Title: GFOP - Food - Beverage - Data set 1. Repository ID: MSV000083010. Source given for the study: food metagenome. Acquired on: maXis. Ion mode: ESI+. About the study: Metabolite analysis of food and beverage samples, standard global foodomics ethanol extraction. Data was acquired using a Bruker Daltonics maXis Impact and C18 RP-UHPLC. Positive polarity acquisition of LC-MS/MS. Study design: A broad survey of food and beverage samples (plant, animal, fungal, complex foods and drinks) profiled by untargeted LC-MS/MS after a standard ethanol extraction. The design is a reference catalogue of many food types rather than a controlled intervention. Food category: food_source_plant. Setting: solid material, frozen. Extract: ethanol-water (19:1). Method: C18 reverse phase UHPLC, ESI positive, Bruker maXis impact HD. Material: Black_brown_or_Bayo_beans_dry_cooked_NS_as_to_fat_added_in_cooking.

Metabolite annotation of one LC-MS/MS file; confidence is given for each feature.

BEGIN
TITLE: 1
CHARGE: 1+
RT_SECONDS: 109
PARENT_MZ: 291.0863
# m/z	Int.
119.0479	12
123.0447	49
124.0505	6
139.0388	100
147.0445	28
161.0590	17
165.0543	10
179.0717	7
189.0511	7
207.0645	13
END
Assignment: [M+H]+, C15H14O6, Oc1cc(O)c2c(c1)OC(c1ccc(O)c(O)c1)C(O)C2, epicatechin [level 2] Could also be 3`,4,4`,5,7-Pentahydroxyflavan (Oc1cc(O)c2c(c1)OC(c1ccc(O)c(O)c1)CC2O). Class: Phenylpropanoids and polyketides / Flavonoids.
Fragment ions: 165.0543 C9H9O3+ | 161.0590 C10H9O2+ | 147.0445 C9H7O2+ | 139.0388 C7H7O3+ | 123.0447 C7H7O2+

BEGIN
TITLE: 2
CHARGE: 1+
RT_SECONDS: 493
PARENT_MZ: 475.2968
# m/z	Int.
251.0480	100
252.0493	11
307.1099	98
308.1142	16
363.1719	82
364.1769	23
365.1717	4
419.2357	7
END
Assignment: C28H44O4P+; most likely C28H43O4P as [M+H]+. No structure assigned. Class: Organic phosphoric acids and derivatives. (p = 0.90).
Ranked candidates for C28H43O4P [M+H]+: bis(2,4-ditert-butylphenyl) hydrogen phosphate, CC(C)(C)c1ccc(OP(=O)(O)Oc2ccc(C(C)(C)C)cc2C(C)(C)C)c(C(C)(C)C)c1 0.30 | bis(2,6-ditert-butylphenyl) hydrogen phosphate, CC(C)(C)c1cccc(C(C)(C)C)c1OP(=O)(O)Oc1c(C(C)(C)C)cccc1C(C)(C)C 0.07 | CC(C)(C)CC(C)(C)c1ccc(OP(=O)(O)Oc2ccc(C(C)(C)CC(C)(C)C)cc2)cc1 0.04 | bis(3,5-ditert-butylphenyl) hydrogen phosphate, CC(C)(C)c1cc(OP(=O)(O)Oc2cc(C(C)(C)C)cc(C(C)(C)C)c2)cc(C(C)(C)C)c1 0.03 | none of these 0.56
Fragment ions: 419.2357 C24H36O4P+ (C4H8 lost) | 363.1719 C20H28O4P+ | 307.1099 C16H20O4P+ | 251.0480 C12H12O4P+

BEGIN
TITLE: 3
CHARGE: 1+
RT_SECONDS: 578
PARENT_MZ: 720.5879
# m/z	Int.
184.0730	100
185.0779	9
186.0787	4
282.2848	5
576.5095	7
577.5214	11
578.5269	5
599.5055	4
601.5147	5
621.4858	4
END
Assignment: [M+H]+ of PC O-32:0, C40H82NO7P (rule-based lipid annotation). Only the total of carbons and double bonds is known.
Fragment ions: 577.5214 C37H69O4+ | 184.0730 C5H15NO4P+

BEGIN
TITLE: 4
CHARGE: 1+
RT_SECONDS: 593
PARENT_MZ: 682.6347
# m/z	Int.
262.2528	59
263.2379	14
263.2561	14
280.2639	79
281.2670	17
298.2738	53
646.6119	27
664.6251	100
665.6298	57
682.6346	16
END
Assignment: C42H84NO5+; most likely C42H83NO5 as [M+H]+. No structure assigned. Class: Sphingolipids. (p = 0.99).
Fragment ions: 682.6346 precursor | 664.6251 C42H82NO4+ (H2O lost) | 646.6119 C42H80NO3+ (2 H2O lost) | 298.2738 C18H36NO2+ | 280.2639 C18H34NO+ | 263.2379 C18H31O+ | 262.2528 C18H32N+

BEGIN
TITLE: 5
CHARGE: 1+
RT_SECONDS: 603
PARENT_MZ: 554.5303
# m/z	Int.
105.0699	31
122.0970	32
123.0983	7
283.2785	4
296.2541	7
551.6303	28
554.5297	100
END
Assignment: C38H68NO+; most likely C38H67NO as [M+H]+. No structure assigned. (p = 0.91).
Fragment ions: 554.5297 precursor | 122.0970 C8H12N+ | 105.0699 C8H9+

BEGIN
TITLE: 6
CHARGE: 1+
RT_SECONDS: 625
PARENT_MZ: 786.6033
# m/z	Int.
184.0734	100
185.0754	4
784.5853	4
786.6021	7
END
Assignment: [M+H]+ of PC 36:2, C44H84NO8P (rule-based lipid annotation).
Fragment ions: 786.6021 precursor | 184.0734 C5H15NO4P+

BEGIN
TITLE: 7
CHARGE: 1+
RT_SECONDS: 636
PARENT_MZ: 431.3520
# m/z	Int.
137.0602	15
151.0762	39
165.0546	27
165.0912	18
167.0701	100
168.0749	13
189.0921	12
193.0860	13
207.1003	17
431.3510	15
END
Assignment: Tentative composition C28H47O3+. (p = 0.72).
Fragment ions: 431.3510 precursor | 193.0860 C11H13O3+ | 189.0921 C12H13O2+ | 167.0701 C9H11O3+ | 165.0912 C10H13O2+ | 165.0546 C9H9O3+ | 151.0762 C9H11O2+ | 137.0602 C8H9O2+
